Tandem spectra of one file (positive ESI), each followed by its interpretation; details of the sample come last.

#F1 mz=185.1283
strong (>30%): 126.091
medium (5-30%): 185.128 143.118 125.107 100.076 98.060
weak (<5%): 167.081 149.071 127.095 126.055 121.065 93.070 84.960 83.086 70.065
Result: The ion is C9H17N2O2+. Confidence 1.00. Retention 96 s.
Fragment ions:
98.060: C5H8NO+ loss of C4H9NO
100.076: C5H10NO+ loss of C4H7NO
125.107: C7H13N2+ loss of C2H4O2
126.091: C7H12NO+ loss of C2H5NO
143.118: C7H15N2O+ loss of C2H2O
185.128: precursor

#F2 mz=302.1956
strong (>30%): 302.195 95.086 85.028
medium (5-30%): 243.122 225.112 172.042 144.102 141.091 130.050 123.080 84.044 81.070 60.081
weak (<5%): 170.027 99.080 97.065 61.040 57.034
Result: Level 3: CAR 8:1;O | C15H27NO5 | [M+H]+. Only the carbons, unsaturation and extra oxygens of the chain are known. Retention 102 s.
Fragment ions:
57.034: C3H5O+
60.081: C3H10N+
81.070: C6H9+
84.044: C4H6NO+
85.028: C4H5O2+
95.086: C7H11+
123.080: C8H11O+ loss of C7H17NO4
130.050: C5H8NO3+ loss of C10H20O2
141.091: C8H13O2+ loss of C7H15NO3
144.102: C7H14NO2+ loss of C8H14O3
225.112: C12H17O4+ loss of C3H11NO
243.122: C12H19O5+ loss of C3H9N
302.195: precursor

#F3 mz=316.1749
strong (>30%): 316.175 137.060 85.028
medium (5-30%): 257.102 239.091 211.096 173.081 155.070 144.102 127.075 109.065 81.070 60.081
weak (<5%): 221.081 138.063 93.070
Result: CAR 8:2;O2, C15H25NO6, [M+H]+; acylcarnitine by its class-specific fragments. Retention 115 s.
Fragment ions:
60.081: C3H10N+
81.070: C6H9+
85.028: C4H5O2+
109.065: C7H9O+
127.075: C7H11O2+ loss of C8H15NO4
137.060: C8H9O2+ loss of C7H17NO4
144.102: C7H14NO2+ loss of C8H12O4
155.070: C8H11O3+ loss of C7H15NO3
173.081: C8H13O4+ loss of C7H13NO2
211.096: C11H15O4+ loss of C4H11NO2
239.091: C12H15O5+ loss of C3H11NO
257.102: C12H17O6+ loss of C3H9N
316.175: precursor

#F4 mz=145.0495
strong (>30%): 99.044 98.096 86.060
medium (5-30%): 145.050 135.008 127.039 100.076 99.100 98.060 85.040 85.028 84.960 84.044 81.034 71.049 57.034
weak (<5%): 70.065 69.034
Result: The ion is C6H9O4+. Confidence 1.00. Retention 134 s.
Fragment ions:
57.034: C3H5O+ loss of C3H4O3
69.034: C4H5O+ loss of C2H4O3
71.049: C4H7O+ loss of C2H2O3
81.034: C5H5O+ loss of CH2O2 + H2O
85.028: C4H5O2+ loss of C2H4O2
99.044: C5H7O2+ loss of CH2O2
127.039: C6H7O3+ loss of H2O
145.050: precursor

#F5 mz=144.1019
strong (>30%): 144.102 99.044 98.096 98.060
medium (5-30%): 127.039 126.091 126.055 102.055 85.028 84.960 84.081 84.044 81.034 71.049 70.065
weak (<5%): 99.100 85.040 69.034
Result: The ion is C7H14NO2+. Confidence 1.00. Retention 178 s.
Fragment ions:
69.034: C4H5O+ loss of C3H9NO
70.065: C4H8N+ loss of C3H6O2
71.049: C4H7O+ loss of C3H7NO
81.034: C5H5O+ loss of C2H9NO
84.044: C4H6NO+ loss of C3H8O
84.081: C5H10N+ loss of C2H4O2
85.028: C4H5O2+ loss of C3H9N
98.060: C5H8NO+ loss of C2H6O
98.096: C6H12N+ loss of CH2O2
99.044: C5H7O2+ loss of C2H7N
102.055: C4H8NO2+ loss of C3H6
126.091: C7H12NO+ loss of H2O
144.102: precursor

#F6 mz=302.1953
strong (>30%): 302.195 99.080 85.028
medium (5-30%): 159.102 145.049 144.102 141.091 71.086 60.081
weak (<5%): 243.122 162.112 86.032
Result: Fragments are those of a acylcarnitine. Mass fits CAR 8:1;O, C15H27NO5, as [M+H]+. Retention 180 s.
Fragment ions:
60.081: C3H10N+
71.086: C5H11+
85.028: C4H5O2+
99.080: C6H11O+
141.091: C8H13O2+ loss of C7H15NO3
144.102: C7H14NO2+ loss of C8H14O3
145.049: C6H9O4+ loss of C9H19NO
159.102: C8H15O3+ loss of C7H13NO2
162.112: C7H16NO3+ loss of C8H12O2
243.122: C12H19O5+ loss of C3H9N
302.195: precursor

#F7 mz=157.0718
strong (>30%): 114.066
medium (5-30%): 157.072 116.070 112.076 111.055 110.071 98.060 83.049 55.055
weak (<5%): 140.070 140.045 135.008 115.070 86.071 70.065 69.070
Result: The ion is C5H9N4O2+. Confidence 1.00. Retention 188 s.
Fragment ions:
70.065: C4H8N+ loss of CHN3O2
114.066: C4H8N3O+ loss of HNCO
140.045: C5H6N3O2+ loss of NH3
157.072: precursor

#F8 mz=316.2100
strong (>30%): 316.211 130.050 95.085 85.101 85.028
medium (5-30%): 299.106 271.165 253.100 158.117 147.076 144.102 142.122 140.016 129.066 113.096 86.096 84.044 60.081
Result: Level 3: CAR 9:1;O | C16H29NO5 | [M+H]+. Retention 206 s.
Fragment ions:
60.081: C3H10N+
84.044: C4H6NO+
85.028: C4H5O2+
85.101: C6H13+
86.096: C5H12N+
95.085: C7H11+
113.096: C7H13O+
130.050: C5H8NO3+ loss of C11H22O2
142.122: C8H16NO+ loss of C8H14O4
144.102: C7H14NO2+ loss of C9H16O3
158.117: C8H16NO2+ loss of C8H14O3
316.211: precursor

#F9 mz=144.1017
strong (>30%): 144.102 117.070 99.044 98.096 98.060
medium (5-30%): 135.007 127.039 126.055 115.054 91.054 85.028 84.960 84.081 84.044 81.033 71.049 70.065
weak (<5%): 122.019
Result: The ion is C7H14NO2+. Confidence 1.00. Retention 210 s.
Fragment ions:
70.065: C4H8N+ loss of C3H6O2
71.049: C4H7O+ loss of C3H7NO
81.033: C5H5O+ loss of C2H9NO
84.044: C4H6NO+ loss of C3H8O
84.081: C5H10N+ loss of C2H4O2
85.028: C4H5O2+ loss of C3H9N
91.054: C7H7+ loss of 2 H2O + NH3
98.060: C5H8NO+ loss of C2H6O
98.096: C6H12N+ loss of CH2O2
99.044: C5H7O2+ loss of C2H7N
144.102: precursor

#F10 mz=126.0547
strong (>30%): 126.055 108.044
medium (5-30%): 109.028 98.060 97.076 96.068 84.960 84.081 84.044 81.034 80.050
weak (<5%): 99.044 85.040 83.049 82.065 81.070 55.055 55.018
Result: Likely formula C6H7NO2 ([M+H]+, ion C6H8NO2+). Confidence 0.87. Retention 213 s.
Fragment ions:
55.018: C3H3O+ loss of C3H5NO
55.055: C4H7+ loss of C2HNO2
80.050: C5H6N+ loss of CH2O2
81.034: C5H5O+ loss of CH3NO
82.065: C5H8N+ loss of CO2
83.049: C5H7O+ loss of HNCO
84.044: C4H6NO+ loss of C2H2O
98.060: C5H8NO+ loss of CO
99.044: C5H7O2+ loss of HCN
108.044: C6H6NO+ loss of H2O
109.028: C6H5O2+ loss of NH3
126.055: precursor

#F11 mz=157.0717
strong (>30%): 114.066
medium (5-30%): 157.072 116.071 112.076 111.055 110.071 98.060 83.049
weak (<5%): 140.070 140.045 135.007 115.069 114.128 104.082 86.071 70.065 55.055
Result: The ion is C5H9N4O2+. Confidence 1.00. Retention 232 s.
Fragment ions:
86.071: C3H8N3+ loss of C2HNO2
114.066: C4H8N3O+ loss of HNCO
140.045: C5H6N3O2+ loss of NH3
157.072: precursor

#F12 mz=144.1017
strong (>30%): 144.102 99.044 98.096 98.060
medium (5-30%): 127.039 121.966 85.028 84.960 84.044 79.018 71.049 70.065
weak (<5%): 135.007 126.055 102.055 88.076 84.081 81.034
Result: The ion is C7H14NO2+. Confidence 1.00. Retention 240 s.
Fragment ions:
70.065: C4H8N+ loss of C3H6O2
71.049: C4H7O+ loss of C3H7NO
79.018: C5H3O+ loss of C2H11NO
81.034: C5H5O+ loss of C2H9NO
84.044: C4H6NO+ loss of C3H8O
84.081: C5H10N+ loss of C2H4O2
85.028: C4H5O2+ loss of C3H9N
88.076: C4H10NO+ loss of C3H4O
98.060: C5H8NO+ loss of C2H6O
98.096: C6H12N+ loss of CH2O2
99.044: C5H7O2+ loss of C2H7N
102.055: C4H8NO2+ loss of C3H6
144.102: precursor

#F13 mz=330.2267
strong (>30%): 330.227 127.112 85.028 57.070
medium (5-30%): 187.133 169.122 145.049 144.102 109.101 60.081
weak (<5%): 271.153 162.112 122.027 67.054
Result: Fragments are those of a acylcarnitine. Mass fits CAR 10:1;O, C17H31NO5, as [M+H]+. Retention 241 s.
Fragment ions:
57.070: C4H9+
60.081: C3H10N+
85.028: C4H5O2+
109.101: C8H13+
127.112: C8H15O+
144.102: C7H14NO2+ loss of C10H18O3
145.049: C6H9O4+ loss of C11H23NO
169.122: C10H17O2+ loss of C7H15NO3
187.133: C10H19O3+ loss of C7H13NO2
330.227: precursor

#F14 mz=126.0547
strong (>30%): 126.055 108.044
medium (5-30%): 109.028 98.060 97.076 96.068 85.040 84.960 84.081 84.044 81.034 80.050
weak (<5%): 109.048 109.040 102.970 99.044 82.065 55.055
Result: Likely formula C6H7NO2 ([M+H]+, ion C6H8NO2+). Confidence 0.92. Retention 250 s.
Candidates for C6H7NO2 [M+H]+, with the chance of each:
4-aminobenzene-1,3-diol, Nc1ccc(O)cc1O, p=0.14
4-Aminocatechol, Nc1ccc(O)c(O)c1, p=0.12
3-aminobenzene-1,2-diol, Nc1cccc(O)c1O, p=0.07
2-aminobenzene-1,3-diol, Nc1c(O)cccc1O, p=0.05
aminohydroquinone, Nc1cc(O)ccc1O, p=0.04
other, p=0.58
Fragment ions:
55.055: C4H7+ loss of C2HNO2
80.050: C5H6N+ loss of CH2O2
81.034: C5H5O+ loss of CH3NO
82.065: C5H8N+ loss of CO2
84.044: C4H6NO+ loss of C2H2O
98.060: C5H8NO+ loss of CO
99.044: C5H7O2+ loss of HCN
108.044: C6H6NO+ loss of H2O
109.028: C6H5O2+ loss of NH3
126.055: precursor

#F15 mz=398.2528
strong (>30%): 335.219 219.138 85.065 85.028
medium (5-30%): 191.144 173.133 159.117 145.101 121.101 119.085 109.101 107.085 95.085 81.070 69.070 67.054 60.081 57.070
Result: [M+H]+ of CAR 14:3;O2, C21H35NO6 (rule-based lipid annotation). Retention 270 s.
Fragment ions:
57.070: C4H9+
60.081: C3H10N+
67.054: C5H7+
69.070: C5H9+
81.070: C6H9+
85.028: C4H5O2+
85.065: C5H9O+
95.085: C7H11+
107.085: C8H11+
109.101: C8H13+
119.085: C9H11+
121.101: C9H13+
145.101: C11H13+
159.117: C12H15+
173.133: C13H17+
191.144: C13H19O+
219.138: C14H19O2+ loss of C7H17NO4

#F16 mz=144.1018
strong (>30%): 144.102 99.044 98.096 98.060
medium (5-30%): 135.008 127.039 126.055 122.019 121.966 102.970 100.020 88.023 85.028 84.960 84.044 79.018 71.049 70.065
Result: The ion is C7H14NO2+. Confidence 1.00. Retention 271 s.
Fragment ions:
70.065: C4H8N+ loss of C3H6O2
71.049: C4H7O+ loss of C3H7NO
79.018: C5H3O+ loss of C2H11NO
84.044: C4H6NO+ loss of C3H8O
85.028: C4H5O2+ loss of C3H9N
98.060: C5H8NO+ loss of C2H6O
98.096: C6H12N+ loss of CH2O2
99.044: C5H7O2+ loss of C2H7N
144.102: precursor

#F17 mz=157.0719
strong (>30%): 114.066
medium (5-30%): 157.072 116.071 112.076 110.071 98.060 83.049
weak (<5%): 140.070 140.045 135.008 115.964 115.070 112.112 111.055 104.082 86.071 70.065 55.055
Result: Likely formula C5H8N4O2 ([M+H]+, ion C5H9N4O2+). Confidence 0.95. Retention 294 s.
Fragment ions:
70.065: C4H8N+ loss of CHN3O2
114.066: C4H8N3O+ loss of HNCO
140.045: C5H6N3O2+ loss of NH3
157.072: precursor

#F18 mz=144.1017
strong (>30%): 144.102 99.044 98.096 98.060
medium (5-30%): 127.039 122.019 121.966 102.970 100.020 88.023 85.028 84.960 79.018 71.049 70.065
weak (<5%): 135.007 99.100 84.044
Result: The ion is C7H14NO2+. Confidence 1.00. Retention 302 s.
Fragment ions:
70.065: C4H8N+ loss of C3H6O2
71.049: C4H7O+ loss of C3H7NO
79.018: C5H3O+ loss of C2H11NO
84.044: C4H6NO+ loss of C3H8O
85.028: C4H5O2+ loss of C3H9N
98.060: C5H8NO+ loss of C2H6O
98.096: C6H12N+ loss of CH2O2
99.044: C5H7O2+ loss of C2H7N
144.102: precursor

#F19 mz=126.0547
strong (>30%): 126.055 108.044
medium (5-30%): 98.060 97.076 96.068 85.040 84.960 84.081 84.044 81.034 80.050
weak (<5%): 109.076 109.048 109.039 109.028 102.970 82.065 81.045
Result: Likely formula C6H7NO2 ([M+H]+, ion C6H8NO2+). Confidence 0.92. Retention 312 s.
Candidates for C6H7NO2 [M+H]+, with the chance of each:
4-aminobenzene-1,3-diol, Nc1ccc(O)cc1O, p=0.14
4-Aminocatechol, Nc1ccc(O)c(O)c1, p=0.12
3-aminobenzene-1,2-diol, Nc1cccc(O)c1O, p=0.07
2-aminobenzene-1,3-diol, Nc1c(O)cccc1O, p=0.05
aminohydroquinone, Nc1cc(O)ccc1O, p=0.04
other, p=0.58
Fragment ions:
80.050: C5H6N+ loss of CH2O2
81.034: C5H5O+ loss of CH3NO
82.065: C5H8N+ loss of CO2
84.044: C4H6NO+ loss of C2H2O
98.060: C5H8NO+ loss of CO
108.044: C6H6NO+ loss of H2O
109.028: C6H5O2+ loss of NH3
126.055: precursor

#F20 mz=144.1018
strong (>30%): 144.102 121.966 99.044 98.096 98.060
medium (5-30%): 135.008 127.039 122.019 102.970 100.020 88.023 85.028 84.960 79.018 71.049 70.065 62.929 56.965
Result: The ion is C7H14NO2+. Confidence 0.95. Retention 333 s.
Fragment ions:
70.065: C4H8N+ loss of C3H6O2
71.049: C4H7O+ loss of C3H7NO
79.018: C5H3O+ loss of C2H11NO
85.028: C4H5O2+ loss of C3H9N
98.060: C5H8NO+ loss of C2H6O
98.096: C6H12N+ loss of CH2O2
99.044: C5H7O2+ loss of C2H7N
144.102: precursor

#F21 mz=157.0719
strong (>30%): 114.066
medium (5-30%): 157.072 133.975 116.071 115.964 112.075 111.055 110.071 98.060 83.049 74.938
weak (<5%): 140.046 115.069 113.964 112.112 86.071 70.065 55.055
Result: Likely formula C5H8N4O2 ([M+H]+, ion C5H9N4O2+). Confidence 0.94. Retention 361 s.
Fragment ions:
70.065: C4H8N+ loss of CHN3O2
86.071: C3H8N3+ loss of C2HNO2
114.066: C4H8N3O+ loss of HNCO
140.046: C5H6N3O2+ loss of NH3
157.072: precursor

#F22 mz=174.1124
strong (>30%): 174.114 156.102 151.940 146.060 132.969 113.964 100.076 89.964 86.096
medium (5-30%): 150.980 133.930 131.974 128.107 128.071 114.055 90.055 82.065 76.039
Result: Likely formula C8H15NO3 ([M+H]+, ion C8H16NO3+). Confidence 0.95. Retention 394 s.
Candidates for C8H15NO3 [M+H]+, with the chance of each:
N-acetyl-l-leucine, CC(=O)NC(CC(C)C)C(=O)O, p=0.16
N-Acetyl-allo-isoleucine, CCC(C)C(NC(C)=O)C(=O)O, p=0.04
N-acetyl-d-norleucine, CCCCC(NC(C)=O)C(=O)O, p=0.04
other, p=0.76
Fragment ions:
76.039: C2H6NO2+ loss of C6H10O
82.065: C5H8N+ loss of C3H8O3
86.096: C5H12N+ loss of C3H4O3
90.055: C3H8NO2+ loss of C5H8O
100.076: C5H10NO+ loss of C3H6O2
114.055: C5H8NO2+ loss of C3H8O
128.071: C6H10NO2+ loss of C2H6O
128.107: C7H14NO+ loss of CH2O2
156.102: C8H14NO2+ loss of H2O
174.114: precursor

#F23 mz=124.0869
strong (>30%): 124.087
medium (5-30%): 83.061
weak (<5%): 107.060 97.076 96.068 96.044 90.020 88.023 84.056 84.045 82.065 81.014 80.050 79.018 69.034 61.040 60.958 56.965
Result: The ion is C6H10N3+. Confidence 1.00. Retention 430 s.
Fragment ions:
80.050: C5H6N+ loss of CH4N2
82.065: C5H8N+ loss of CH2N2
83.061: C4H7N2+ loss of C2H3N
84.056: C3H6N3+ loss of C3H4
97.076: C5H9N2+ loss of HCN
107.060: C6H7N2+ loss of NH3
124.087: precursor

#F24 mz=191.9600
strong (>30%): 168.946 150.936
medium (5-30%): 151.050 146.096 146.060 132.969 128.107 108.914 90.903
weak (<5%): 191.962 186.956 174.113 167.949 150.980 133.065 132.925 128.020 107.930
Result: No confident match or formula. Retention 441 s.

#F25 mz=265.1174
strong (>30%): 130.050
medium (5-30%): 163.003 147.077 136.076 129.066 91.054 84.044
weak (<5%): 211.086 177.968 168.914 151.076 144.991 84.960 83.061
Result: Level 2: Phenylacetylglutamine | C13H16N2O4 | [M+H]+ | NC(=O)CCC(NC(=O)Cc1ccccc1)C(=O)O. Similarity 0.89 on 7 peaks. Retention 458 s.
Fragment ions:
83.061: C4H7N2+ loss of C9H10O4
84.044: C4H6NO+ loss of C9H11NO3
91.054: C7H7+ benzyl/tropylium
129.066: C5H9N2O2+ loss of C8H8O2
130.050: C5H8NO3+ (*C(CCC(N)=O)C(=O)O)
136.076: C8H10NO+ (*NC(=O)Cc1ccccc1)
147.077: C5H11N2O3+ (*NC(CCC(N)=O)C(=O)O)

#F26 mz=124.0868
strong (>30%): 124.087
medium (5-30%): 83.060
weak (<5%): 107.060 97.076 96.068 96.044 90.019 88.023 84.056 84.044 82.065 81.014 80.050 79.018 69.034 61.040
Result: The ion is C6H10N3+. Confidence 1.00. Retention 461 s.
Fragment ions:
80.050: C5H6N+ loss of CH4N2
82.065: C5H8N+ loss of CH2N2
83.060: C4H7N2+ loss of C2H3N
84.056: C3H6N3+ loss of C3H4
97.076: C5H9N2+ loss of HCN
107.060: C6H7N2+ loss of NH3
124.087: precursor

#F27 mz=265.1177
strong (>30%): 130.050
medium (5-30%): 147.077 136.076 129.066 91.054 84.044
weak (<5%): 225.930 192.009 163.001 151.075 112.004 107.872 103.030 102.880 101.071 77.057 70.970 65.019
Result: Putatively Phenylacetylglutamine (C13H16N2O4, [M+H]+): NC(=O)CCC(NC(=O)Cc1ccccc1)C(=O)O. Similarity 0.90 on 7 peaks. Retention 488 s.
Fragment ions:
84.044: C4H6NO+ loss of C9H11NO3
91.054: C7H7+ benzyl/tropylium
101.071: C4H9N2O+ loss of C9H8O3
129.066: C5H9N2O2+ loss of C8H8O2
130.050: C5H8NO3+ (*C(CCC(N)=O)C(=O)O)
136.076: C8H10NO+ (*NC(=O)Cc1ccccc1)
147.077: C5H11N2O3+ (*NC(CCC(N)=O)C(=O)O)

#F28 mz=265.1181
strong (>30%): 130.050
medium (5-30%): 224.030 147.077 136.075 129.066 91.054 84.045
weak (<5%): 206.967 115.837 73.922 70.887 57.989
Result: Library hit: Phenylacetylglutamine; C13H16N2O4; [M+H]+; NC(=O)CCC(NC(=O)Cc1ccccc1)C(=O)O. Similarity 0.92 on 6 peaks. Retention 519 s.
Fragment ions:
84.045: C4H6NO+ loss of C9H11NO3
91.054: C7H7+ benzyl/tropylium
129.066: C5H9N2O2+ loss of C8H8O2
130.050: C5H8NO3+ (*C(CCC(N)=O)C(=O)O)
136.075: C8H10NO+ (*NC(=O)Cc1ccccc1)
147.077: C5H11N2O3+ (*NC(CCC(N)=O)C(=O)O)

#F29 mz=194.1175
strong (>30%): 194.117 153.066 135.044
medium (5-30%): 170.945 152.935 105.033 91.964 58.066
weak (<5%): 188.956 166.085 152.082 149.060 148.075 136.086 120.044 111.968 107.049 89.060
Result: The ion is C11H16NO2+. Confidence 0.96. Retention 523 s.
Fragment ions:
58.066: C3H8N+ loss of C8H8O2
105.033: C7H5O+ loss of C4H11NO
107.049: C7H7O+ loss of C4H9NO
135.044: C8H7O2+ loss of C3H9N
166.085: C9H12NO2+ loss of C2H4
194.117: precursor

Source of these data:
Organism or sample type: Homo sapiens
Instrument: Q Exactive
Preparation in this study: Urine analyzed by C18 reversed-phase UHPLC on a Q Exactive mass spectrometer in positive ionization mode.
Clinical group: healthy
Method: C18 RP-UHPLC positive mode, Q Exactive
Material: urine
Title: SEED Grants - - Urine
MassIVE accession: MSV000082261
